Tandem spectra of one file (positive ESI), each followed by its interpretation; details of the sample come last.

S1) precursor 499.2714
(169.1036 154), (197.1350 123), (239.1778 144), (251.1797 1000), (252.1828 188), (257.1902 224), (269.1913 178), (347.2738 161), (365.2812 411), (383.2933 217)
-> The ion is C26H43O7S+. Likely class: Steroids and steroid derivatives. Estimated probability 0.98. Eluted at 254 s.
Fragment ions: 169.1036: C10H17S+; 197.1350: C12H21S+; 239.1778: C18H23+; 251.1797: C19H23+; 257.1902: C18H25O+; 347.2738: C23H39S+

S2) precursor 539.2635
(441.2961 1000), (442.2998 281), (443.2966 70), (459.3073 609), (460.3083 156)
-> Likely formula C26H44O8S ([M+Na]+, ion C26H44NaO8S+). Likely class: Steroids and steroid derivatives. Estimated probability 0.96. Eluted at 255 s.
Fragment ions: 441.2961: C26H42NaO4+ (loss of H2O4S); 459.3073: C26H44NaO5+ (loss of SO3)

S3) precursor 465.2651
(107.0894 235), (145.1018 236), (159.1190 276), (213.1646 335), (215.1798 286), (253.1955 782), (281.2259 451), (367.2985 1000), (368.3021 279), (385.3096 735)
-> Level 3: related to the [M+H-2H2O]+ ion of a known compound, CC(CCC(CCO)OS(=O)(=O)O)C1CCC2C3C(O)CC4CC(O)CCC4(C)C3CC(O)C12C, with -H2O (-18.0106 Da). 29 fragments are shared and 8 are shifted. That gives C26H41O5S+. The formula is firmer than the structure. Eluted at 266 s.
Fragment ions: 145.1018: C11H13+; 159.1190: C9H19S+; 213.1646: C16H21+; 215.1798: C16H23+; 253.1955: C19H25+; 281.2259: C21H29+; 367.2985: C26H39O+ (loss of H2O4S); 385.3096: C26H41O2+ (loss of SO3)

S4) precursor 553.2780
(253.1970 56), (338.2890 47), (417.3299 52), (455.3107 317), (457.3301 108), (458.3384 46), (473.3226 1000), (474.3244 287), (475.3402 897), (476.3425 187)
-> Likely formula C27H46O8S ([M+Na]+, ion C27H46NaO8S+). Likely class: Steroids and steroid derivatives. Estimated probability 0.91. Eluted at 284 s.
Fragment ions: 417.3299: C25H46NaO3+; 455.3107: C27H44NaO4+ (loss of H2O4S); 457.3301: C27H46NaO4+ (loss of O4S); 473.3226: C27H46NaO5+ (loss of SO3)

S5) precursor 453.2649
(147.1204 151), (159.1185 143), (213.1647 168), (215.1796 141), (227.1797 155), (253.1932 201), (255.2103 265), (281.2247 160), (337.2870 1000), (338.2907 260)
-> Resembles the [M+H-2H2O]+ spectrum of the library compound (CC(CCCC(C)(O)COS(=O)(=O)O)C1CCC2C3C(O)CC4CC(O)CCC4(C)C3CC(O)C12C, m/z 497.2931); the precursor differs by -C2H4O. 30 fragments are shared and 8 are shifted. Ion formula C25H41O5S+. Treat the relationship as a lead only. Eluted at 287 s.
Fragment ions: 147.1204: C8H19S+; 159.1185: C9H19S+; 215.1796: C16H23+; 227.1797: C17H23+; 253.1932: C19H25+; 255.2103: C19H27+; 281.2247: C21H29+

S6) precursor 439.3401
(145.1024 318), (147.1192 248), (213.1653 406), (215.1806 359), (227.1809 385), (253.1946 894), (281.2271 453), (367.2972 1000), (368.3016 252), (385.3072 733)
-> The ion is C26H47O5+. Likely class: Steroids and steroid derivatives. Estimated probability 1.00. Eluted at 287 s.
Fragment ions: 145.1024: C11H13+; 213.1653: C16H21+; 215.1806: C16H23+; 227.1809: C17H23+; 367.2972: C26H39O+ (loss of H8O4); 385.3072: C26H41O2+ (loss of 3 H2O)

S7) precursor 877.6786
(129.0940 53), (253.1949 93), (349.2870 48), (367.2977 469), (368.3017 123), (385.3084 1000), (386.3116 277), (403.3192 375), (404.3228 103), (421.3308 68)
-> The ion is C52H93O10+. Likely class: Steroids and steroid derivatives. Estimated probability 0.92. Eluted at 289 s.
Fragment ions: 253.1949: C19H25+; 349.2870: C26H37+; 367.2977: C26H39O+; 385.3084: C26H41O2+; 403.3192: C26H43O3+; 421.3308: C26H45O4+
Candidates for C26H46O5 [2M+H]+, with the chance of each: CC(O)C(O)CCC(C)C1CCC2C3C(O)CC4CC(O)CCC4(C)C3CC(O)C12C: 0.21; CC(CCC(O)CCO)C1CCC2C3C(O)CC4CC(O)CCC4(C)C3CC(O)C12C: 0.11; not listed: 0.68

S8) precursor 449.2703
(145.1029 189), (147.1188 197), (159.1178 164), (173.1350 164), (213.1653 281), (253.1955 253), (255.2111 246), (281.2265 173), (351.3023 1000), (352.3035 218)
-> Best ion formula, uncertain: C26H41O4S+. Estimated probability 0.50. Eluted at 294 s.
Fragment ions: 145.1029: C8H17S+; 147.1188: C8H19S+; 159.1178: C12H15+; 173.1350: C10H21S+; 253.1955: C19H25+; 255.2111: C19H27+; 281.2265: C21H29+; 351.3023: C26H39+ (loss of H2O4S)

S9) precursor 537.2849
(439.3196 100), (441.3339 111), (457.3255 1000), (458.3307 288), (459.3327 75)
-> Likely formula C27H46O7S ([M+Na]+, ion C27H46NaO7S+). Likely class: Steroids and steroid derivatives. Estimated probability 0.96. Eluted at 320 s.
Fragment ions: 439.3196: C27H44NaO3+ (loss of H2O4S); 441.3339: C27H46NaO3+ (loss of O4S); 457.3255: C27H46NaO4+ (loss of SO3)

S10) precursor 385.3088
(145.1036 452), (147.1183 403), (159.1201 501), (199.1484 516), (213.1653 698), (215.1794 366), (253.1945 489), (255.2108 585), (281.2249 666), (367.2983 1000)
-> The ion is C26H41O2+. Likely class: Steroids and steroid derivatives. Estimated probability 1.00. Eluted at 331 s.
Fragment ions: 199.1484: C15H19+; 213.1653: C16H21+; 215.1794: C16H23+; 253.1945: C19H25+; 255.2108: C19H27+; 281.2249: C21H29+; 367.2983: C26H39O+ (loss of H2O)

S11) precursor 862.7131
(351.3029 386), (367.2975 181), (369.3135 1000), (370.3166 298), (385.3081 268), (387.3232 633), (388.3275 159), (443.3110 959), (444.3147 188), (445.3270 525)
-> Likely formula C26H46O4 ([2M+NH4]+, ion C52H96NO8+). Likely class: Steroids and steroid derivatives. This ion alone may not settle the call. Estimated probability 0.90. Eluted at 343 s.
Fragment ions: 351.3029: C26H39+; 367.2975: C26H39O+; 369.3135: C26H41O+; 385.3081: C26H41O2+; 387.3232: C26H43O2+; 443.3110: C28H43O4+; 445.3270: C28H45O4+

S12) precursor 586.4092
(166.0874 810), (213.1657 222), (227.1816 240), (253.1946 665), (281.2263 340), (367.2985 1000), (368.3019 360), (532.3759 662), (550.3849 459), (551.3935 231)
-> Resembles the [M+H]+ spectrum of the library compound (CC(CCC(O)CCO)C1CCC2C3C(O)CC4CC(O)CCC4(C)C3CC(O)C12C, m/z 439.3418); the precursor differs by +C9H9NO. 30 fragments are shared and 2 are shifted. Formula C35H55NO6, [M+H]+. Treat the relationship as a lead only. Eluted at 364 s.
Fragment ions: 253.1946: C19H25+; 281.2263: C21H29+; 367.2985: C26H39O+; 532.3759: C35H50NO3+ (loss of 3 H2O)

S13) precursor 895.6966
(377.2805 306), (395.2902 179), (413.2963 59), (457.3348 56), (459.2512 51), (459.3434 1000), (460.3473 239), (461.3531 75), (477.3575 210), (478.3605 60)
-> Best ion formula, uncertain: C54H96NaO8+. Estimated probability 0.83. Eluted at 387 s.
Fragment ions: 457.3348: C29H45O4+

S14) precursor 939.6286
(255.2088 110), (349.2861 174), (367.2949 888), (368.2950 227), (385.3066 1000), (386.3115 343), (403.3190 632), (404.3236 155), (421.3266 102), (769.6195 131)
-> No confident match or formula. Eluted at 395 s.

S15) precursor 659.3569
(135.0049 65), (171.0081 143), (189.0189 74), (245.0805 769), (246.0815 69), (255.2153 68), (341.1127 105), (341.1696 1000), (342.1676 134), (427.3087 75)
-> The ion is C38H52NaO8+. Likely class: Benzene and substituted derivatives. Estimated probability 0.98. Eluted at 417 s.
Fragment ions: 135.0049: C5H4NaO3+; 245.0805: C14H13O4+; 341.1127: C21H18NaO3+; 341.1696: C19H26NaO4+; 427.3087: C24H43O6+

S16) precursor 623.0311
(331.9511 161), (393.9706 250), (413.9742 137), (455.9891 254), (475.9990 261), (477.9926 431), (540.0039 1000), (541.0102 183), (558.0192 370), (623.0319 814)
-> No confident match or formula. Eluted at 450 s.

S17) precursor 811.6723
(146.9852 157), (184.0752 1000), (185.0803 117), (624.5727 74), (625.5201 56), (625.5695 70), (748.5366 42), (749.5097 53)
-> Likely formula C47H91N2O6P ([M+H]+, ion C47H92N2O6P+). Likely class: Sphingolipids. Estimated probability 0.93. Eluted at 511 s.
Fragment ions: 146.9852: C4H4O4P+; 184.0752: C12H10NO+

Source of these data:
Source given for the study: animalia
Mass spectrometer: maXis
Preparation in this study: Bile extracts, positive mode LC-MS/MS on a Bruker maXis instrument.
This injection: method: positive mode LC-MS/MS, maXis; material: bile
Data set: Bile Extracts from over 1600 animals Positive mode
